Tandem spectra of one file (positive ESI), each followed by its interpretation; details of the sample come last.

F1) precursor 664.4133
strong (>30%): 89.060 [C4H9O2+] 103.039 [C4H7O3+]
medium (5-30%): 87.044 [C4H7O2+] 117.055 [C5H9O3+] 133.086 147.065 [C6H11O4+]
weak (<5%): 101.060 103.075 117.091 119.070 129.091 131.070 147.102 161.081 163.097 175.097 177.113 [C8H17O4+] 191.092 191.128 205.108 207.123 221.139 235.118 249.134 664.414 [C29H62NO15+ precursor]
Call: Ion C29H62NO15+, likely [M+NH4]+ of C29H58O15; structure open. Likely class: Carboxylic acids and derivatives. Eluted at 330 s.

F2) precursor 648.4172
strong (>30%): 89.060 [C4H9O2+] 101.060 [C5H9O2+] 103.039 [C4H7O3+] 133.086
medium (5-30%): 86.096 87.044 [C4H7O2+] 104.042 115.075 [C6H11O2+] 131.070 [C6H11O3+] 159.092 177.112 [C8H17O4+]
weak (<5%): 90.063 97.065 103.075 116.070 117.054 117.091 120.081 129.091 131.107 134.089 145.086 147.065 [C6H11O4+] 147.102 160.095 163.097 175.097 183.149 217.134 221.139 245.111 360.191 374.184 403.182 404.184 648.415 [C29H62NO14+ precursor]
Call: Ion C29H62NO14+, likely [M+NH4]+ of C29H58O14; structure open. Likely class: Carboxylic acids and derivatives. Eluted at 331 s.
Ranked candidates for C29H58O14 [M+NH4]+: COCCOCCOCCOCCOCCOCCOCCOCCOCCOCCOCCOCC(=O)OC(C)(C)C, p=0.17; COC(=O)CCOCCOCCOCCOCCOCCOCCOCCOCCOCCOCCOCCOC(C)C, p=0.10; not listed, p=0.73

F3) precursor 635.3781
strong (>30%): 169.133 [C9H17N2O+]
medium (5-30%): 86.096 [C5H12N+] 116.070 [C5H10NO2+] 197.128 [C10H17N2O2+] 312.192 [C15H26N3O4+] 421.245 [C21H33N4O5+] 492.317 [C25H42N5O5+] 520.312 [C26H42N5O6+]
weak (<5%): 87.044 89.060 103.039 133.086 183.113 183.149 211.144 215.139 282.218 [C15H28N3O2+] 310.213 324.192 393.250
Call: Ion C31H51N6O8+, likely [M+H]+ of C31H50N6O8; structure open. Eluted at 334 s.

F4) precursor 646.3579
strong (>30%): 159.091 [C10H11N2+] 374.182 402.177 [C19H24N5O5+]
medium (5-30%): 86.096 [C5H12N+] 89.059 132.080 [C9H10N+] 187.086 [C11H11N2O+] 187.144 [C9H19N2O2+] 215.139 [C10H19N2O3+] 216.097 [C8H14N3O4+] 216.114 [C12H14N3O+] 244.108 [C13H14N3O2+] 245.186 [C12H25N2O3+] 272.176 [C16H22N3O+] 301.129 384.167 487.265 [C24H35N6O5+] 515.260 [C25H35N6O6+]
weak (<5%): 87.044 130.065 133.085 180.077 183.149 [C10H19N2O+] 198.103 199.084 208.071 [C9H10N3O3+] 211.144 243.109 284.161 285.120 321.155 356.172 386.207 410.294 497.249 [C25H33N6O5+] 646.354 [C31H48N7O8+ precursor]
Call: Ion C31H48N7O8+, likely [M+H]+ of C31H47N7O8; structure open. Likely class: Polypeptides. Eluted at 334 s.

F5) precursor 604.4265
strong (>30%): 89.059 [C4H9O2+] 133.086 217.134
medium (5-30%): 87.044 [C4H7O2+] 101.059 [C5H9O2+] 103.075 [C5H11O2+] 116.070 147.101 [C7H15O3+] 177.112 [C8H17O4+] 191.128 [C9H19O4+] 218.137 219.140 245.129 246.132 342.132 360.192 604.428 [C28H62NO12+ precursor]
weak (<5%): 86.096 117.074 120.081 131.070 145.086 167.081 205.143 229.155 235.154 247.135 263.139 293.196 340.133 341.137 361.195 362.198 461.208 489.202 559.369
Call: The ion is C28H62NO12+. Likely class: Organooxygen compounds. Eluted at 335 s.

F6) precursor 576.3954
strong (>30%): 89.060 [C4H9O2+] 133.086
medium (5-30%): 87.044 [C4H7O2+] 101.060 [C5H9O2+] 103.075 [C5H11O2+] 147.102 [C7H15O3+] 177.113 [C8H17O4+] 191.128 [C9H19O4+]
weak (<5%): 73.028 85.065 87.080 107.070 129.091 131.070 131.107 145.086 175.097 189.113 205.144 235.155 249.171 253.166 279.181 293.197 337.224 559.372 576.398 [C26H58NO12+ precursor]
Call: Ion C26H58NO12+, likely [M+NH4]+ of C26H54O12; structure open. Likely class: Organooxygen compounds. Eluted at 337 s.
Ranked candidates for C26H54O12 [M+NH4]+: COCCOCCOCCOCCOCCOCCOCCOCCOCCOCCOCCOC(C)C, p=0.21; CCCOCCOCCOCCOCCOCCOCCOCCOCCOCCOCCOCCOC, p=0.09; CCCOCCOCCOCCOCC(COCCOCCOCCOC)OCCOCCOCCOC, p=0.04; not listed, p=0.66

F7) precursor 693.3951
strong (>30%): 433.242 580.310 [C29H43N5NaO6+] 693.393 [C35H54N6NaO7+ precursor]
medium (5-30%): 89.059 336.189 382.174 534.304 [C28H41N5NaO4+]
weak (<5%): 87.043 103.038 133.085 235.105 387.236 415.233 432.258 495.257 562.300 579.326
Call: Ion C35H54N6NaO7+, likely [M+Na]+ of C35H54N6O7; structure open. Eluted at 338 s.
Ranked candidates for C35H54N6O7 [M+Na]+: CC(C)CC(NC(=O)C(Cc1ccccc1)NC(=O)C1CCCN1C(=O)C1CCCN1C(=O)C(NC(=O)C(N)C(C)C)C(C)C)C(=O)O, p=0.45; CCC(C)C(NC(=O)C(Cc1ccccc1)NC(=O)C1CCCN1C(=O)C1CCCN1C(=O)C(NC(=O)C(N)C(C)C)C(C)C)C(=O)O (in silico), p=0.05; not listed, p=0.50

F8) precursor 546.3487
strong (>30%): 103.040 [C4H7O3+]
medium (5-30%): 87.045 [C4H7O2+] 89.060 [C4H9O2+] 103.076 [C5H11O2+] 117.055 [C5H9O3+] 133.087 147.066
weak (<5%): 73.029 73.065 77.060 101.060 [C5H9O2+] 116.071 119.071 131.071 147.103 161.082 177.114 191.130 205.109 249.136
Call: Ion C24H52NO12+, likely [M+NH4]+ of C24H48O12; structure open. Likely class: Carboxylic acids and derivatives. Eluted at 338 s.

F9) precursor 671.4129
strong (>30%): 473.274 [C25H37N4O5+]
medium (5-30%): 98.060 [C5H8NO+] 120.081 [C8H10N+] 217.133 [C13H17N2O+] 245.128 [C14H17N2O2+] 279.170 [C15H23N2O3+] 360.191 [C19H26N3O4+] 376.223 [C20H30N3O4+]
weak (<5%): 126.055 [C6H8NO2+] 167.118 171.149 195.113 199.144 263.139 342.181 [C19H24N3O3+] 473.337
Call: Ion C35H55N6O7+, likely [M+H]+ of C35H54N6O7; structure open. Likely class: Polypeptides. Eluted at 338 s.
Ranked candidates for C35H54N6O7 [M+H]+: CC(C)CC(NC(=O)C(Cc1ccccc1)NC(=O)C1CCCN1C(=O)C1CCCN1C(=O)C(NC(=O)C(N)C(C)C)C(C)C)C(=O)O, p=0.47; CCC(C)C(NC(=O)C(Cc1ccccc1)NC(=O)C1CCCN1C(=O)C1CCCN1C(=O)C(NC(=O)C(N)C(C)C)C(C)C)C(=O)O (in silico), p=0.03; not listed, p=0.50

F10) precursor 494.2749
strong (>30%): 70.065 [C4H8N+] 74.060 [C3H8NO+] 98.060 [C5H8NO+] 110.096 [C7H12N+] 128.107 [C7H14NO+] 318.207 [C19H28NO3+] 476.265 [C26H38NO7+ (H2O lost)]
medium (5-30%): 81.070 [C6H9+] 93.070 [C7H9+] 95.049 [C6H7O+] 99.044 [C5H7O2+] 105.069 [C8H9+] 107.085 [C8H11+] 116.070 [C5H10NO2+] 119.085 [C9H11+] 121.101 [C9H13+] 131.085 [C10H11+] 133.101 141.054 [C7H9O3+] 145.101 [C11H13+] 147.117 [C11H15+] 150.091 [C9H12NO+] 154.086 [C8H12NO2+] 157.101 [C12H13+] 159.116 [C12H15+] 173.132 [C13H17+] 180.138 [C11H18NO+] 197.132 [C15H17+] 208.133 [C12H18NO2+] 226.144 [C12H20NO3+] 343.191 [C21H27O4+] 348.217 [C20H30NO4+] 360.217 [C21H30NO4+] 378.229 [C21H32NO5+] 396.239 [C21H34NO6+ (C5H6O2 lost)] 458.255 [C26H36NO6+ (2 H2O lost)]
Call: The ion is C26H40NO8+. Eluted at 339 s.

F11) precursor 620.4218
strong (>30%): 89.060 [C4H9O2+] 133.086
medium (5-30%): 87.044 [C4H7O2+] 90.063 101.060 [C5H9O2+] 103.075 [C5H11O2+] 134.089 147.102 [C7H15O3+] 177.112 [C8H17O4+]
weak (<5%): 85.065 87.080 88.047 102.063 104.079 129.091 131.070 131.107 148.105 175.097 178.116 191.128 [C9H19O4+] 192.132 205.144 206.147 221.139 235.155 236.159 249.171 279.181 546.357 604.404
Call: Ion C28H62NO13+, likely [M+NH4]+ of C28H58O13; structure open. Likely class: Organooxygen compounds. Eluted at 339 s.

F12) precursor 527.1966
strong (>30%): 159.092 [C10H11N2+]
medium (5-30%): 130.065 [C9H8N+] 136.076 [C8H10NO+] 187.086 [C11H11N2O+] 328.111 351.133
weak (<5%): 86.096 89.060 104.053 116.071 132.081 144.081 [C10H10N+] 159.059 165.054 169.076 170.060 182.081 199.054 290.132 318.127 346.121 368.160 378.144
Call: Ion C26H31N4O6S+, likely [M+H]+ of C26H30N4O6S; structure open. Likely class: Polypeptides. Eluted at 341 s.
Ranked candidates for C26H30N4O6S [M+H]+: CSCCC(NC=O)C(=O)NC(Cc1c[nH]c2ccccc12)C(=O)NC(Cc1ccc(O)cc1)C(=O)O (in silico), p=0.18; not listed, p=0.82

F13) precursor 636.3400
strong (>30%): 89.060 133.086 233.129 [C13H17N2O2+]
medium (5-30%): 87.044 [C4H7O2+] 116.070 [C5H10NO2+] 131.070 [C6H11O3+] 177.112 261.123 [C14H17N2O3+] 376.187 [C19H26N3O5+]
weak (<5%): 85.065 86.096 101.060 [C5H9O2+] 103.039 103.075 117.055 117.091 120.081 [C8H10N+] 127.075 129.091 136.076 147.101 175.097 191.128 221.138 233.165 235.155 239.149 261.159 265.164 279.134 [C14H19N2O4+] 283.175 309.193 323.206 358.211 619.388
Call: Ion C34H46N5O7+, likely [M+H]+ of C34H45N5O7; structure open. Eluted at 342 s.

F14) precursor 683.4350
strong (>30%): 86.096 [C5H12N+] 183.149 [C10H19N2O+] 211.144 [C11H19N2O2+] 324.229 [C17H30N3O3+] 326.172 [C15H24N3O5+] 439.256 [C21H35N4O6+] 455.323 552.339 [C27H46N5O7+]
medium (5-30%): 98.060 [C5H8NO+] 148.060 [C5H10NO4+] 192.066 [C10H10NO3+] 199.181 [C11H23N2O+] 213.087 [C9H13N2O4+] 227.175 [C12H23N2O2+] 229.119 245.187 [C12H25N2O3+] 292.104 297.181 298.177 [C14H24N3O4+] 332.223 [C20H30NO3+] 411.261 [C20H35N4O5+] 446.254 [C25H36NO6+]
weak (<5%): 84.044 89.060 114.055 120.081 130.050 160.061 185.092 [C8H13N2O3+] 201.124 [C9H17N2O3+] 238.071 256.082 296.234 308.162 464.265 [C25H38NO7+] 524.344 [C26H46N5O6+]
Call: Ion C33H59N6O9+, likely [M+H]+ of C33H58N6O9; structure open. Eluted at 344 s.

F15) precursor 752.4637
strong (>30%): 103.040 [C4H7O3+]
medium (5-30%): 87.045 [C4H7O2+] 89.060 [C4H9O2+] 133.087 147.066 177.114 235.120
weak (<5%): 101.060 103.076 117.055 [C5H9O3+] 117.092 119.071 121.087 129.092 131.071 [C6H11O3+] 131.107 147.102 163.098 175.098 191.093 191.129 205.109 207.125 221.141 249.135 251.152 279.147 323.173 752.474
Call: Ion C33H70NO17+, likely [M+NH4]+ of C33H66O17; structure open. Likely class: Carboxylic acids and derivatives. Eluted at 345 s.

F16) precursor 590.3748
strong (>30%): 103.039 [C4H7O3+]
medium (5-30%): 87.044 [C4H7O2+] 89.060 [C4H9O2+] 117.055 [C5H9O3+] 133.086 147.065 [C6H11O4+]
weak (<5%): 77.059 101.060 103.075 119.070 131.070 147.102 161.081 163.097 177.113 191.092 191.128 205.108 249.134
Call: Ion C26H56NO13+, likely [M+NH4]+ of C26H52O13; structure open. Likely class: Carboxylic acids and derivatives. Eluted at 346 s.
Ranked candidates for C26H52O13 [M+NH4]+: COC(=O)COCCOCCOCCOCCOCCOCCOCCOCCOCCOCCOC(C)C, p=0.07; CC(C)(C)OC(=O)COCCOCCOCCOCCOCCOCCOCCOCCOCCOCCO, p=0.05; not listed, p=0.88

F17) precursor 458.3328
strong (>30%): 89.060 [C4H9O2+] 103.075 [C5H11O2+] 147.101 [C7H15O3+]
medium (5-30%): 87.044 [C4H7O2+] 101.060 [C5H9O2+] 117.091 [C6H13O2+] 133.086 161.117 [C8H17O3+] 205.143 [C10H21O4+]
weak (<5%): 70.065 73.028 73.065 85.065 87.080 97.065 99.080 101.096 103.039 115.075 129.091 131.070 131.106 143.107 145.086 175.133 191.128 [C9H19O4+] 219.159 [C11H23O4+] 223.154 249.169 263.183 267.180 281.196 307.213 325.223 383.263 441.306
Call: Ion C21H48NO9+, likely [M+NH4]+ of C21H44O9; structure open. Likely class: Organooxygen compounds. Eluted at 347 s.

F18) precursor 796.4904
strong (>30%): 103.039 [C4H7O3+]
medium (5-30%): 87.044 [C4H7O2+] 89.060 [C4H9O2+] 117.055 [C5H9O3+] 131.070 [C6H11O3+] 133.086 147.065 [C6H11O4+] 177.112 [C8H17O4+]
weak (<5%): 86.096 101.060 101.071 103.075 117.091 119.070 121.086 129.091 147.101 163.097 175.097 191.092 191.128 207.123 221.139 235.118 [C10H19O6+] 249.134 251.150 262.152 279.145 323.171 430.159 779.464 796.485 [C35H74NO18+ precursor]
Call: Ion C35H74NO18+, likely [M+NH4]+ of C35H70O18; structure open. Eluted at 348 s.

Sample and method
Organism: Burkholderia
MS platform: Orbitrap ID-X
Method: Orbitrap ID-X LC-MS/MS
Medium: M20
Extract: XAD resin
Dataset: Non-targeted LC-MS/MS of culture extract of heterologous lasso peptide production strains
